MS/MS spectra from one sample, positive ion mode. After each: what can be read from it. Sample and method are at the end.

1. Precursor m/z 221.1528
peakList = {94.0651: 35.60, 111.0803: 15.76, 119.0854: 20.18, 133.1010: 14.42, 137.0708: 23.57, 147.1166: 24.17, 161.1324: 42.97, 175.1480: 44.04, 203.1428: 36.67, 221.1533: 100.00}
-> Ion formula C14H21O2+; adduct and structure open. (p = 1.00). Elutes at 17.4 min.
Peaks: 111.0803 C7H11O+ loss of C7H10O; 119.0854 C9H11+ loss of C5H10O2; 133.1010 C10H13+ loss of C4H8O2; 147.1166 C11H15+ loss of C3H6O2; 161.1324 C12H17+ loss of C2H4O2; 175.1480 C13H19+ loss of CH2O2; 203.1428 C14H19O+ loss of H2O; 221.1533 precursor

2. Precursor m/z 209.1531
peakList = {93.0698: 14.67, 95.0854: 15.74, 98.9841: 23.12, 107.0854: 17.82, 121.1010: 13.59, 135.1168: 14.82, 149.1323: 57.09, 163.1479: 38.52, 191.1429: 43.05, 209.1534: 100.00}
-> Ion formula C13H21O2+; adduct and structure open. (p = 0.92). Elutes at 17.4 min.
Peaks: 93.0698 C7H9+ loss of C6H12O2; 95.0854 C7H11+ loss of C6H10O2; 107.0854 C8H11+ loss of C5H10O2; 121.1010 C9H13+ loss of C4H8O2; 135.1168 C10H15+ loss of C3H6O2; 149.1323 C11H17+ loss of C2H4O2; 163.1479 C12H19+ loss of CH2O2; 191.1429 C13H19O+ loss of H2O; 209.1534 precursor

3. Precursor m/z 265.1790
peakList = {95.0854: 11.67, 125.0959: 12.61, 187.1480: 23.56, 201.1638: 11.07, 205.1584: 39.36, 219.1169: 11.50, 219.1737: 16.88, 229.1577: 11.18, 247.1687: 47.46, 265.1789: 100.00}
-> Ion formula C16H25O3+; adduct and structure open. (p = 0.99). Elutes at 17.5 min.
Peaks: 95.0854 C7H11+ loss of C9H14O3; 125.0959 C8H13O+ loss of C8H12O2; 187.1480 C14H19+ loss of C2H6O3; 201.1638 C15H21+ loss of CH2O2 + H2O; 205.1584 C14H21O+ loss of C2H4O2; 219.1737 C15H23O+ loss of CH2O2; 229.1577 C16H21O+ loss of 2 H2O; 247.1687 C16H23O2+ loss of H2O; 265.1789 precursor

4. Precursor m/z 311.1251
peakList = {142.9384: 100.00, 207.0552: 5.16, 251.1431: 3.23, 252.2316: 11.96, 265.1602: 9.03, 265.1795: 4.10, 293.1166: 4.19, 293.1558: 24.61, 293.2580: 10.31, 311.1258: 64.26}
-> Not annotated. Elutes at 17.5 min.

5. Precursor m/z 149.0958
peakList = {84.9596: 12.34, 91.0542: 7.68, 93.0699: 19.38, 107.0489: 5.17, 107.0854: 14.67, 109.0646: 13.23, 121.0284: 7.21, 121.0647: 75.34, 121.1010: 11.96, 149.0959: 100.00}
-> Ion formula C10H13O+; adduct and structure open. (p = 1.00). Elutes at 17.5 min.
Peaks: 91.0542 C7H7+ loss of C3H6O; 93.0699 C7H9+ loss of C3H4O; 107.0489 C7H7O+ loss of C3H6; 107.0854 C8H11+ loss of C2H2O; 109.0646 C7H9O+ loss of C3H4; 121.0647 C8H9O+ loss of C2H4; 121.1010 C9H13+ loss of CO; 149.0959 precursor

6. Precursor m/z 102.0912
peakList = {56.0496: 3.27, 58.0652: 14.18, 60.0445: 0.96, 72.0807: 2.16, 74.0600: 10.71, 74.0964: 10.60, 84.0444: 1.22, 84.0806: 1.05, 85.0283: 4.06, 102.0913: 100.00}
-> Ion formula C5H12NO+; adduct and structure open. (p = 1.00). Elutes at 17.5 min.
Peaks: 56.0496 C3H6N+ loss of C2H6O; 58.0652 C3H8N+ loss of C2H4O; 60.0445 C2H6NO+ loss of C3H6; 72.0807 C4H10N+ loss of CH2O; 74.0600 C3H8NO+ loss of C2H4; 74.0964 C4H12N+ loss of CO; 84.0806 C5H10N+ loss of H2O; 102.0913 precursor

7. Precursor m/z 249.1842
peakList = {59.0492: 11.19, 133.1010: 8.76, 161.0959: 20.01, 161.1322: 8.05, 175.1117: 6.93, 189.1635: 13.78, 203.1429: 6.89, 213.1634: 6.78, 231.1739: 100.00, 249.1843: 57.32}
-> C16H25O2+; most likely C16H24O2 as [M+H]+. No structure assigned. (p = 0.80). Elutes at 17.5 min.
Peaks: 59.0492 C3H7O+ loss of C13H18O; 133.1010 C10H13+ loss of C6H12O2; 161.0959 C11H13O+ loss of C5H12O; 161.1322 C12H17+ loss of C4H8O2; 175.1117 C12H15O+ loss of C4H10O; 189.1635 C14H21+ loss of C2H4O2; 203.1429 C14H19O+ loss of C2H6O; 213.1634 C16H21+ loss of 2 H2O; 231.1739 C16H23O+ loss of H2O; 249.1843 precursor

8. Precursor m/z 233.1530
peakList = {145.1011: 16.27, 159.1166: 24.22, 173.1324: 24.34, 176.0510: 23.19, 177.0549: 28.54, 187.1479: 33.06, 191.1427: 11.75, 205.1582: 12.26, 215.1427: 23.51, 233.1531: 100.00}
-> Ion formula C15H21O2+; adduct and structure open. (p = 1.00). Elutes at 17.5 min.
Peaks: 145.1011 C11H13+ loss of C4H8O2; 159.1166 C12H15+ loss of C3H6O2; 173.1324 C13H17+ loss of C2H4O2; 187.1479 C14H19+ loss of CH2O2; 191.1427 C13H19O+ loss of C2H2O; 205.1582 C14H21O+ loss of CO; 215.1427 C15H19O+ loss of H2O; 233.1531 precursor

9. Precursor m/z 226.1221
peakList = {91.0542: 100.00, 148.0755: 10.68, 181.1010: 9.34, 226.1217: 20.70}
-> C15H16NO+; most likely C15H15NO as [M+H]+. No structure assigned. (p = 0.99). Elutes at 17.5 min.
Structure candidates for C15H15NO [M+H]+, most likely first: N,N-dibenzylformamide, O=CN(Cc1ccccc1)Cc1ccccc1: 0.35; N-Benzyl-2-phenylacetamide, O=C(Cc1ccccc1)NCc1ccccc1: 0.12; not listed: 0.53
Peaks: 91.0542 C7H7+ loss of C8H9NO; 148.0755 C9H10NO+ loss of C6H6; 181.1010 C14H13+ loss of CH3NO; 226.1217 precursor

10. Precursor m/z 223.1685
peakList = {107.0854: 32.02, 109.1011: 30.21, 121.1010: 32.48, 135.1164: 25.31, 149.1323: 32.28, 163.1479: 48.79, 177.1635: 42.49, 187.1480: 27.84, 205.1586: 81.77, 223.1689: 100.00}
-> C14H23O2+; most likely C14H22O2 as [M+H]+. No structure assigned. (p = 0.85). Elutes at 17.5 min.
Peaks: 107.0854 C8H11+ loss of C6H12O2; 109.1011 C8H13+ loss of C6H10O2; 121.1010 C9H13+ loss of C5H10O2; 135.1164 C10H15+ loss of C4H8O2; 149.1323 C11H17+ loss of C3H6O2; 163.1479 C12H19+ loss of C2H4O2; 177.1635 C13H21+ loss of CH2O2; 187.1480 C14H19+ loss of 2 H2O; 205.1586 C14H21O+ loss of H2O; 223.1689 precursor

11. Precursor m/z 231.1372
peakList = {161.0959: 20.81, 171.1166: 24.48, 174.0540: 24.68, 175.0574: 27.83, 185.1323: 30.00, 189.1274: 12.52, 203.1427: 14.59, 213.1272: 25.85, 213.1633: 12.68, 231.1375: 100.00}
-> Ion formula C15H19O2+; adduct and structure open. (p = 1.00). Elutes at 17.5 min.
Structure candidates for C15H18O2 [M+H]+, most likely first: Dehydrocostus lactone, C=C1C(=O)OC2C1CCC(=C)C1CCC(=C)C12: 0.11; not listed: 0.89
Peaks: 161.0959 C11H13O+ loss of C4H6O; 171.1166 C13H15+ loss of C2H4O2; 185.1323 C14H17+ loss of CH2O2; 189.1274 C13H17O+ loss of C2H2O; 203.1427 C14H19O+ loss of CO; 213.1272 C15H17O+ loss of H2O; 231.1375 precursor

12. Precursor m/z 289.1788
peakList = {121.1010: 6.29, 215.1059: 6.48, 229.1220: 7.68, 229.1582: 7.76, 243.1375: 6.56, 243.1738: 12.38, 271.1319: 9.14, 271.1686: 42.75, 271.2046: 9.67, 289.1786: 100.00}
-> Ion formula C18H25O3+; adduct and structure open. (p = 0.99). Elutes at 17.5 min.
Peaks: 121.1010 C9H13+ loss of C9H12O3; 215.1059 C14H15O2+ loss of C4H10O; 229.1220 C15H17O2+ loss of C3H8O; 229.1582 C16H21O+ loss of C2H4O2; 243.1375 C16H19O2+ loss of C2H6O; 243.1738 C17H23O+ loss of CH2O2; 271.1686 C18H23O2+ loss of H2O; 289.1786 precursor

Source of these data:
Instrument: Q Exactive HF
Setting: river, Luxembourg monitoring
Extract: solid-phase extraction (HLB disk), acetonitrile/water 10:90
Material: river surface water
Method: LC-HRMS Q Exactive HF, positive mode
Dataset: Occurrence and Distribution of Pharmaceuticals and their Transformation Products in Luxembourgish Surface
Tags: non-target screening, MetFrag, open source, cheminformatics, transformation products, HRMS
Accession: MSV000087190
